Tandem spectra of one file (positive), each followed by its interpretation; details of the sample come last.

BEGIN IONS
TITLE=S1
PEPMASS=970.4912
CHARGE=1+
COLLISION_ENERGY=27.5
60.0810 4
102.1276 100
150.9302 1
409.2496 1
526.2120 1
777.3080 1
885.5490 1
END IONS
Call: No confident match or formula. Observed at 791 s.

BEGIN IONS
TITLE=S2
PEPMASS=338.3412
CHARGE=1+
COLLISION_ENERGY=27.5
54.0556 12
57.0701 21 C4H9+
69.0700 33 C5H9+
71.0854 15 C5H11+
81.0702 26 C6H9+
83.0853 23 C6H11+
85.1011 19
95.0853 64 C7H11+
97.1012 76 C7H13+
100.0757 15 C5H10NO+
111.1165 28 C8H15+
121.1005 21 C9H13+
123.1163 24
139.1113 20 C9H15O+
149.1317 17 C11H17+
299.0585 19
303.3052 21 C22H39+ loss of H2O + NH3
318.7692 18
338.3401 100 C22H44NO+ (precursor)
END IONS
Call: C22H43NO, [M+H]+: FA 22:1 amide or an isomer (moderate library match). The chain is known only by its carbons and double bonds. Observed at 514 s.

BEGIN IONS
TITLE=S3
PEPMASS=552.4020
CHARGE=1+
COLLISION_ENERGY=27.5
60.0810 2
86.0963 7 C5H12N+
104.1068 78 C5H14NO+
124.9998 1
142.9383 28
184.0730 100
258.1095 2
369.3366 3
534.3906 8 C28H57NO6P+ loss of H2O
552.4010 11 C28H59NO7P+ (precursor)
END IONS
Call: Level 3: LPC 20:0 | C28H58NO7P | [M+H]+. Observed at 557 s.

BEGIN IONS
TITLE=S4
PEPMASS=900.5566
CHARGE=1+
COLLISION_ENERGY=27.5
57.0702 13 C4H9+
67.0544 12 C5H7+
69.0698 6 C5H9+
71.0855 16 C5H11+
79.0542 9 C6H7+
81.0698 13 C6H9+
83.0854 8 C6H11+
85.1011 10 C6H13+
91.0540 13 C7H7+
93.0698 14 C7H9+
95.0853 21 C7H11+
97.1010 5 C7H13+
105.0695 8 C8H9+
107.0853 5 C8H11+
109.1010 12 C8H13+
117.0695 10 C9H9+
119.0853 9 C9H11+
123.1164 5 C9H15+
131.0855 10 C10H11+
133.1009 6 C10H13+
137.1322 2
145.1012 8 C11H13+
159.1163 5 C12H15+
239.2359 8 C16H31O+
313.2726 13 C19H37O3+
623.5016 100
623.6052 2
624.5065 7
END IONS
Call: Level 3: PI 38:6 | C47H79O13P | [M+NH4]+. Observed at 828 s.

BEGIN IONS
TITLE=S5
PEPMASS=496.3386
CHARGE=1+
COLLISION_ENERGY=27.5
57.0702 8 C4H9+
58.0655 10 C3H8N+
60.0809 3
69.0699 1
71.0855 8 C5H11+
73.0648 2
85.1011 8 C6H13+
86.0964 9 C5H12N+
89.0596 57
97.1010 1
104.1068 75 C5H14NO+
107.0699 2
111.1170 2
133.0857 33
177.1117 11
184.0731 100
195.1232 1
206.9111 1
239.1501 2
277.9936 1
283.1744 7
313.2735 2
337.7418 1
341.3051 7 C21H41O3+
419.2545 2
478.3289 10 C24H49NO6P+ loss of H2O
479.3955 2
496.3384 13 C24H51NO7P+ (precursor)
END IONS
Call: Fragments are those of a lysophosphatidylcholine. Mass fits LPC 16:0, C24H50NO7P, as [M+H]+. Observed at 475 s.

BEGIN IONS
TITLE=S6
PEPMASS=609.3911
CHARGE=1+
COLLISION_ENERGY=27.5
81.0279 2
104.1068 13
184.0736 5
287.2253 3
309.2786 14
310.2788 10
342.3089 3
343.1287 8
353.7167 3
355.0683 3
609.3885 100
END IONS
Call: Unknown. Observed at 487 s.

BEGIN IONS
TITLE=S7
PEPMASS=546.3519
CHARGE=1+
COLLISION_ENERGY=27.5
86.0963 17 C5H12N+
104.1068 98 C5H14NO+
146.9815 17 C2H5NaO4P+
341.3050 9 C21H41O3+
443.2535 2 C21H41NaO6P+
487.2786 100 C23H45NaO7P+ loss of C3H9N
546.3528 8 C26H54NNaO7P+ (precursor)
END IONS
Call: [M+Na]+ of LPC 18:0, C26H54NO7P; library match, given at the level the spectrum supports. Belongs to lysophosphatidylcholine. Observed at 505 s.

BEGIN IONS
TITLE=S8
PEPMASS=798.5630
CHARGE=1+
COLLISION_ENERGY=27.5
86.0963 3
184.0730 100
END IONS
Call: Lipid PC 36:4;O (C44H80NO9P, [M+H]+); chains and positions are not fixed. (p = 0.98). Observed at 770 s.

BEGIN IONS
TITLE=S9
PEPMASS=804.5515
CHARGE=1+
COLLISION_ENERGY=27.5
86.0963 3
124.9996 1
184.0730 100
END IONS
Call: Lipid PC 38:7 (C46H78NO8P, [M+H]+); chains and positions are not fixed. (p = 1.00). Observed at 794 s.

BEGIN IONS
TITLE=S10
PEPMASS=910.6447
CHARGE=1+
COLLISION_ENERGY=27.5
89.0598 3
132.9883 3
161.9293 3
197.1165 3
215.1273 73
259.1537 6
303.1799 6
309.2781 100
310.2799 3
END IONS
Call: Unassigned. Observed at 486 s.

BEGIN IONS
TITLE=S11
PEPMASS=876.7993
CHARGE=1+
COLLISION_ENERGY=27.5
67.8955 8
69.0702 7 C5H9+
81.0697 13 C6H9+
83.0856 10 C6H11+
123.1167 12 C9H15+
137.1310 8
143.0046 9
167.9790 12
184.0730 100
208.9332 10
265.2517 12 C18H33O+
371.3032 10
402.7701 10
424.2631 10
451.6933 9
465.2341 48
526.2873 75
577.5189 46 C37H69O4+
603.5349 35 C39H71O4+
END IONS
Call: [M+NH4]+ of TG 52:2, C55H102O6 (rule-based lipid annotation). Observed at 479 s.

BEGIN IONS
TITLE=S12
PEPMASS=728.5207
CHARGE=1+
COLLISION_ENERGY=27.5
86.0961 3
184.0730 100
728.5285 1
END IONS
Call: Lipid PC 32:3 (C40H74NO8P, [M+H]+); chains and positions are not fixed. (p = 0.97). Observed at 798 s.

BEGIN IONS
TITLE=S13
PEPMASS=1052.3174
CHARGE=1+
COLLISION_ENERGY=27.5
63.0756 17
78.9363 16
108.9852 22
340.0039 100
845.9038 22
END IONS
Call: No confident match or formula. Observed at 834 s.

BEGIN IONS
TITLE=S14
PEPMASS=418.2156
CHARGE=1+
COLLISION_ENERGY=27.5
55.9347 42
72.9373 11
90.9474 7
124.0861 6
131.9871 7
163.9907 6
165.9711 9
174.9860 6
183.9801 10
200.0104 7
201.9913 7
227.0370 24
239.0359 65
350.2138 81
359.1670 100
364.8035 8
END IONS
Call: Unassigned. Observed at 503 s.

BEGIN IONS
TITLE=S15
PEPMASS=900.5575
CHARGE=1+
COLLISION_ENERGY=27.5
67.0543 22 C5H7+
69.0699 9 C5H9+
79.0542 18 C6H7+
81.0697 35 C6H9+
83.0856 5 C6H11+
91.0541 9 C7H7+
93.0701 7 C7H9+
95.0856 36 C7H11+
105.0693 9 C8H9+
107.0856 9 C8H11+
109.1010 17 C8H13+
117.0694 5 C9H9+
118.0229 5
119.0853 21 C9H11+
121.1011 10 C9H13+
123.1164 7 C9H15+
133.1010 21 C10H13+
135.1170 5 C10H15+
145.1014 6 C11H13+
151.1478 6 C11H19+
157.1010 5 C12H13+
161.1321 8 C12H17+
175.1487 5 C13H19+
184.0723 6
203.1793 17 C15H23+
238.9288 5
337.2729 100 C21H37O3+
623.5027 100 C41H67O4+
END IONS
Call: Fragments are those of a phosphatidylinositol. Mass fits PI 38:6, C47H79O13P, as [M+NH4]+. Observed at 767 s.

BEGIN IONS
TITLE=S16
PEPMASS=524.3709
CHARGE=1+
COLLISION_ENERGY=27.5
60.0810 2
86.0962 7 C5H12N+
104.1068 77 C5H14NO+
124.9990 1
184.0730 100
211.0929 1
258.1095 2
341.3044 3
506.3596 8 C26H53NO6P+ loss of H2O
524.3680 16 C26H55NO7P+ (precursor)
END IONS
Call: [M+H]+ of LPC 18:0, C26H54NO7P (rule-based lipid annotation). Observed at 524 s.

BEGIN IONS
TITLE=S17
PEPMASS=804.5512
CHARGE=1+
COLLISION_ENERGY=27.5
86.0963 4 C5H12N+
124.9996 1
184.0730 100
END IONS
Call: Lipid PC 38:7 (C46H78NO8P, [M+H]+); chains and positions are not fixed. (p = 1.00). Observed at 836 s.

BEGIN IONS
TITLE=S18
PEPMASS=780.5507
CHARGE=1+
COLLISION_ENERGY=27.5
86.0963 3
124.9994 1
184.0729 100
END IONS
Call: C44H79NO8P+; most likely C44H78NO8P as [M+H]+. No structure assigned. Likely class: Glycerophospholipids. (p = 1.00). Observed at 819 s.

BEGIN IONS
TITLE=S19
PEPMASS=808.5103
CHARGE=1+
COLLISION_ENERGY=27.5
67.0543 27 C5H7+
69.0700 12 C5H9+
79.0540 14 C6H7+
81.0697 32 C6H9+
83.0854 7 C6H11+
88.0392 6 C3H6NO2+
91.0541 21 C7H7+
93.0698 26 C7H9+
95.0854 40 C7H11+
97.0647 5 C6H9O+
105.0698 14 C8H9+
107.0854 16 C8H11+
109.1012 15 C8H13+
119.0855 32 C9H11+
121.1010 15 C9H13+
123.1165 13 C9H15+
131.0851 4 C10H11+
133.1003 23 C10H13+
135.1166 4 C10H15+
147.1161 12 C11H15+
161.1324 5 C12H17+
175.1476 4 C13H19+
184.0729 100
203.1790 15 C15H23+
263.2359 13 C18H31O+
337.2725 90 C21H37O3+
350.2654 4
623.5033 66 C41H67O4+
END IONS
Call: Level 3: PS 38:6 | C44H74NO10P | [M+H]+. Sum composition; the individual chains are not resolved. Observed at 781 s.

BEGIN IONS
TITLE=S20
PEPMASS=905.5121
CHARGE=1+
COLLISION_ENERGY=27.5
62.8868 2
71.0848 2
71.9781 2
81.0698 4 C6H9+
83.0082 2
187.8825 2
203.0529 3
265.0089 2
282.9927 2
283.0181 100 C6H13NaO9P+
322.9992 3
337.2727 5 C21H37O3+
408.9327 3
602.2458 3
620.3444 2
623.4984 4
645.4839 14
713.4647 3
END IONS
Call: Lipid PI 38:6 (C47H79O13P, [M+Na]+); chains and positions are not fixed. (p = 0.95). Observed at 768 s.

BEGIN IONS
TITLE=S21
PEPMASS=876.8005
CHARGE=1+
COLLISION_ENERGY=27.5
52.9662 4
57.0704 5 C4H9+
69.0699 6 C5H9+
71.0853 4 C5H11+
71.9478 5
81.0698 11 C6H9+
83.0855 6 C6H11+
85.1012 6 C6H13+
95.0854 21 C7H11+
97.1013 6 C7H13+
109.1010 8 C8H13+
121.1009 8 C9H13+
123.1164 6 C9H15+
176.0796 5
184.0728 100
224.1969 5
370.2798 6
577.5165 57 C37H69O4+
603.5342 38 C39H71O4+
END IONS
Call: [M+NH4]+ of TG 52:2, C55H102O6 (rule-based lipid annotation). Observed at 527 s.

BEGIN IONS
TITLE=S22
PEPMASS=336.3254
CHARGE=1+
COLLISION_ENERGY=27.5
55.0545 12 C4H7+
57.0702 27 C4H9+
67.0543 20 C5H7+
69.0699 37 C5H9+
71.0856 16 C5H11+
80.9478 12
81.0699 61 C6H9+
83.0854 50 C6H11+
95.0853 71 C7H11+
97.1010 42 C7H13+
100.0756 12 C5H10NO+
109.1011 52 C8H13+
111.1167 23 C8H15+
114.0913 17 C6H12NO+
121.1011 27 C9H13+
123.1166 28 C9H15+
125.0960 14 C8H13O+
128.1066 12 C7H14NO+
133.1011 14 C10H13+
135.1167 25 C10H15+
137.1323 18 C10H17+
142.1227 16 C8H16NO+
147.1167 19 C11H15+
149.1322 16 C11H17+
161.1320 14 C12H17+
301.2888 29 C22H37+ loss of H2O + NH3
319.2989 100 C22H39O+ loss of NH3
336.3268 35 C22H42NO+ (precursor)
END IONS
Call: C22H42NO+; most likely C22H41NO as [M+H]+. No structure assigned. (p = 0.93). Observed at 637 s.

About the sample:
Acquired on: Thermo Q Exactive Orbitrap
Study design: Heart lipidomics of wild type and CHCHD10 S55L heterozygous knock-in mice fed a control or high fat diet from in utero until 75 days. The study tests how high fat diet alters the heart lipid profile in mutant versus wild type mice.
Method: positive mode
Run type: pooled QC
This injection: treatment: High Fat Diet; genotype: CHCHD10 S55L Het; chromatography: Reversed phase; Imtakt Cadenza CD-C18 (150 x 2.1mm, 3um)
Data set: Effect of high fat diet on heart lipidome in CHCHD10 mutant mice
